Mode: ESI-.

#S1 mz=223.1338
223.1338 100 C13H19O3- precursor
205.1230 22 C13H17O2-
196.1430 1
195.1388 26 C12H19O2-
179.1442 10 C12H19O-
179.1075 4 C11H15O2-
177.1272 1
167.1075 10 C10H15O2-
161.1339 1 C12H17-
125.0974 1
95.0501 1 C6H7O-
71.0500 1 C4H7O-
69.0344 6 C4H5O-
64.0764 1
59.0136 5 C2H3O2-
57.0343 1 C3H5O-
53.0234 1
Identity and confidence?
The ion is C13H19O3-. Confidence 1.00. Energy setting: 27.5.

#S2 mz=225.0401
225.0397 22 C10H9O6- precursor
207.0294 16 C10H7O5-
197.0453 6 C9H9O5-
195.0303 2
181.0506 35 C9H9O4-
163.0399 4 C9H7O3-
153.0557 39 C8H9O3-
137.0607 27 C8H9O2-
137.0246 2
135.0451 23 C8H7O2-
123.0453 3
121.0300 3
120.0535 3
119.0502 100 C8H7O-
109.0660 28 C7H9O-
107.0502 15 C7H7O-
95.0504 3
93.0346 46 C6H5O-
91.0552 11 C7H7-
69.0344 3
68.9979 3
67.0188 3
59.0136 3
Annotation?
C10H9O6-; most likely C10H10O6 as [M-H]-. No structure assigned. Confidence 0.99. Energy setting: 27.5.
Structure candidates for C10H10O6 [M-H]-, most likely first: Prephenate, O=C(O)C(=O)CC1(C(=O)O)C=CC(O)C=C1: 25%; O=C1CC2C3CC(C(=O)OC3O)C2C(=O)O1: 16%; O=C1CC2(CC3CC2C(=O)OC3O)C(=O)O1: 13%; O=C1OC(O)CC2C1CC1C(=O)OC(=O)C12: 5%; none of these: 41%

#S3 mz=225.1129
225.1130 73 C12H17O4- precursor
208.1053 4
207.1024 100 C12H15O3-
181.1232 15 C11H17O2-
163.1128 33 C11H15O-
142.0271 5
136.0527 2
135.0816 6 C9H11O-
121.0657 3
110.0375 4
109.0658 66 C7H9O-
99.0450 2
97.0295 11 C5H5O2-
93.0346 7 C6H5O-
84.0217 5
83.0501 5 C5H7O-
81.0345 7 C5H5O-
80.0266 3
69.0343 2
59.0137 15 C2H3O2-
What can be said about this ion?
C12H17O4-; most likely C12H18O4 as [M-H]-. No structure assigned. Confidence 0.96. Energy setting: 27.5.
Structure candidates for C12H18O4 [M-H]-, most likely first: 7-(2-hydroxy-5-oxocyclopenten-1-yl)heptanoic acid, O=C(O)CCCCCCC1=C(O)CCC1=O: 16%; 6-(2-formyl-5-oxocyclopentyl)hexanoic acid, O=CC1CCC(=O)C1CCCCCC(=O)O: 7%; 7-(4-hydroxy-5-oxocyclopenten-1-yl)heptanoic acid, O=C(O)CCCCCCC1=CCC(O)C1=O: 3%; none of these: 74%

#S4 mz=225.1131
225.1130 47 C12H17O4- precursor
147.0817 3
97.0658 3
59.0137 100 C2H3O2-
What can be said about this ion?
C12H17O4-; most likely C12H18O4 as [M-H]-. No structure assigned. Confidence 0.99. Energy setting: 27.5.
Structure candidates for C12H18O4 [M-H]-, most likely first: 12-hydroxyjasmonic acid, O=C(O)CC1CCC(=O)C1CC=CCCO: 42%; 4'-hydroxyjasmonic acid, CC(O)C=CCC1C(=O)CCC1CC(=O)O: 6%; none of these: 52%

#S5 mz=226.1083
226.1082 74 C11H16NO4- precursor
183.1223 3
182.1184 56 C10H16NO2-
180.1028 14 C10H14NO2-
155.1271 5
154.1236 100 C9H16NO-
152.1076 2
139.0399 2
83.0139 2
72.0454 24 C3H6NO-
65.0396 5 C5H5-
57.0344 3
Best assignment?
The ion is C11H16NO4-. Confidence 0.92. Energy setting: 27.5.

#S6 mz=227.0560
183.0660 19 C9H11O4-
165.0556 21 C9H9O3-
139.0400 40 C7H7O3-
121.0659 33 C8H9O-
119.0502 4
101.0244 3
95.0501 2
93.0343 4
69.0345 5 C4H5O-
65.0396 100 C5H5-
Which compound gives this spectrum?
C10H11O6-; most likely C10H12O6 as [M-H]-. No structure assigned. Confidence 0.99. Energy setting: 27.5.

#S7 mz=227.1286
227.1286 7 C12H19O4- precursor
210.1216 5
209.1181 100 C12H17O3-
165.1283 4 C11H17O-
163.1129 5 C11H15O-
84.0216 4
83.0502 7 C5H7O-
80.0268 2
Which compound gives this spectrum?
The ion is C12H19O4-. Confidence 1.00. Energy setting: 27.5.

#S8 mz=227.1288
227.1287 23 C12H19O4- precursor
184.1433 5
183.1389 100 C11H19O2-
165.1284 18 C11H17O-
Which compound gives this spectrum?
The ion is C12H19O4-. Likely class: Fatty Acyls. Confidence 1.00. Energy setting: 27.5.

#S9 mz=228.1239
228.1238 64 C11H18NO4- precursor
185.1373 2
184.1340 63 C10H18NO2-
182.1185 18 C10H16NO2-
157.1429 4
156.1393 100 C9H18NO-
154.1237 4
98.0611 4
83.0139 3
72.0454 46 C3H6NO-
57.0344 4
Annotation?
The ion is C11H18NO4-. Confidence 0.99. Energy setting: 27.5.

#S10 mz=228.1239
228.1238 64 C11H18NO4- precursor
185.1373 2
184.1340 63 C10H18NO2-
182.1185 18 C10H16NO2-
157.1429 4
156.1393 100 C9H18NO-
154.1237 4
98.0611 4
83.0139 3
72.0454 46 C3H6NO-
57.0344 4
What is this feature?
The ion is C11H18NO4-. Confidence 0.99. Energy setting: 27.5.

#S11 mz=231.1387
231.1387 100 C15H19O2- precursor
229.1231 4
216.1120 3
215.1074 33 C14H15O2-
214.0997 3
213.1283 6 C15H17O-
203.1439 2 C14H19O-
201.0919 1
199.0760 2
198.1046 1
197.0972 3 C14H13O-
189.1283 3 C13H17O-
189.0921 1
187.1129 3 C13H15O-
183.0810 1 C13H11O-
174.0685 1
173.0971 4 C12H13O-
171.0818 1
161.0971 3 C11H13O-
161.0605 1
159.0811 2 C11H11O-
147.0815 10 C10H11O-
147.0451 1
123.0817 2 C8H11O-
121.0660 1 C8H9O-
111.0812 1
109.0658 1
107.0501 1
95.0502 1
83.0502 9 C5H7O-
59.0138 2 C2H3O2-
57.0344 2 C3H5O-
Identity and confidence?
The ion is C15H19O2-. Confidence 0.99. Energy setting: 27.5.

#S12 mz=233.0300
173.0453 7
173.0083 5
155.0712 8
129.0194 33 C5H5O4-
125.0606 5
115.0036 3
111.0450 4 C6H7O2-
111.0089 25 C5H3O3-
110.0373 3
101.0607 5 C5H9O2-
101.0243 6 C4H5O3-
99.0088 31 C4H3O3-
93.0345 6 C6H5O-
87.0088 4 C3H3O3-
85.0295 14 C4H5O2-
83.0139 17 C4H3O2-
73.0294 9 C3H5O2-
72.9929 3
71.0137 53 C3H3O2-
68.9982 2
67.0187 7 C4H3O-
59.0138 100 C2H3O2-
57.0344 13 C3H5O-
Identity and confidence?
C8H9O8-; most likely C8H10O8 as [M-H]-. No structure assigned. Confidence 0.97. Energy setting: 27.5.

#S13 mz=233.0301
191.9454 2
190.0867 6
175.8317 2
173.0456 6
173.0089 6 C6H5O6-
160.8922 4
155.0715 12
135.9556 2
132.0116 2
129.0194 30 C5H5O4-
125.0604 9
118.0664 12
116.0508 15
115.0035 11 C4H3O4-
114.0191 3
111.0457 3
111.0088 25 C5H3O3-
110.0374 3
104.0508 2
101.0241 5 C4H5O3-
101.0179 2
99.0087 27 C4H3O3-
93.0346 6 C6H5O-
85.0294 12 C4H5O2-
83.0138 11 C4H3O2-
81.0344 3
78.0950 2
73.0295 12 C3H5O2-
72.9929 2
71.0138 58 C3H3O2-
68.9983 3
67.0188 6 C4H3O-
61.9882 2
59.0138 100 C2H3O2-
57.0345 15 C3H5O-
Which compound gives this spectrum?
C8H9O8-; most likely C8H10O8 as [M-H]-. No structure assigned. Confidence 0.95. Energy setting: 27.5.

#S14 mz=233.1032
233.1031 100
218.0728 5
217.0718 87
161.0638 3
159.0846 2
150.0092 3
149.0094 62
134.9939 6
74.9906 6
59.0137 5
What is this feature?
Unassigned. Energy setting: 27.5.

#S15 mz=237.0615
237.0613 9 C8H13O8- precursor
129.0193 12 C5H5O4-
87.0087 100 C3H3O3-
What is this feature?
The ion is C8H13O8-. Confidence 0.99. Energy setting: 27.5.
Structure candidates for C8H14O8 [M-H]-, most likely first: 3-Deoxy-manno-oct-2-ulosonic acid, O=C(O)C1(O)CC(O)C(O)C(C(O)CO)O1: 31%; O=C(O)C(=O)CC(O)C(O)C(O)C(O)CO: 25%; none of these: 44%

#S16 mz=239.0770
239.0772 3 C8H15O8- precursor
180.0591 3
179.0560 92 C6H11O6-
161.0453 19 C6H9O5-
141.0190 3
136.1291 2
125.0247 3
117.0191 4 C4H5O4-
113.0246 2
101.0242 5 C4H5O3-
99.0087 4 C4H3O3-
89.0245 10 C3H5O3-
87.0087 19 C3H3O3-
85.0295 2
73.0288 2
72.9931 2
71.0136 7 C3H3O2-
59.0138 100 C2H3O2-
58.0057 2
Best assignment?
The ion is C8H15O8-. Confidence 1.00. Energy setting: 27.5.

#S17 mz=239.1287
239.1284 10 C13H19O4- precursor
196.1417 4
195.1388 100 C12H19O2-
182.0582 4
179.1075 4 C11H15O2-
179.0561 5
167.1440 11 C11H19O-
154.0635 31 C8H10O3-•
139.0400 12 C7H7O3-
111.0815 5 C7H11O-
109.0658 6 C7H9O-
101.0608 8 C5H9O2-
59.0138 5 C2H3O2-
What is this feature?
C13H19O4-; most likely C13H20O4 as [M-H]-. No structure assigned. Confidence 0.99. Energy setting: 27.5.
Structure candidates for C13H20O4 [M-H]-, most likely first: CC(C)CC(=O)C1=C(O)C(CC(C)C)OC1=O: 7%; CC(C)(C)C(=O)C1(O)OC(=O)C=C1C(C)(C)C (in silico): 7%; none of these: 86%

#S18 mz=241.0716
241.0716 100 C11H13O6- precursor
167.0710 1
153.0919 3 C9H13O2-
153.0557 25 C8H9O3-
152.0478 2
151.0764 5 C9H11O2-
149.0607 6 C9H9O2-
139.0764 20 C8H11O2-
139.0401 1
137.0609 7 C8H9O2-
137.0242 2 C7H5O3-
135.0453 5 C8H7O2-
127.0401 5 C6H7O3-
125.0613 5 C7H9O2-
124.0532 14 C7H8O2-•
123.0814 7 C8H11O-
123.0452 31 C7H7O2-
122.0373 3
121.0659 5 C8H9O-
112.0769 1
111.0448 2
110.0371 1
109.0656 1
109.0302 5 C6H5O2-
108.0217 58 C6H4O2-•
107.0503 6 C7H7O-
97.0295 3 C5H5O2-
95.0503 5 C6H7O-
87.0088 9 C3H3O3-
81.0344 2
69.0344 2
61.9882 2
59.0138 7 C2H3O2-
Annotation?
C11H13O6-; most likely C11H14O6 as [M-H]-. No structure assigned. Confidence 0.95. Energy setting: 27.5.
Structure candidates for C11H14O6 [M-H]-, most likely first: Butalactin, CC1OC1C=CC(=O)C1(O)C(=O)OCC1CO: 16%; none of these: 84%

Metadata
Species named by the depositors: Forsythia viridissima
Mass spectrometer: Q Exactive
Data set: Reference metabolome of Forsythia viridissima, several tissues, redundant spectra removed
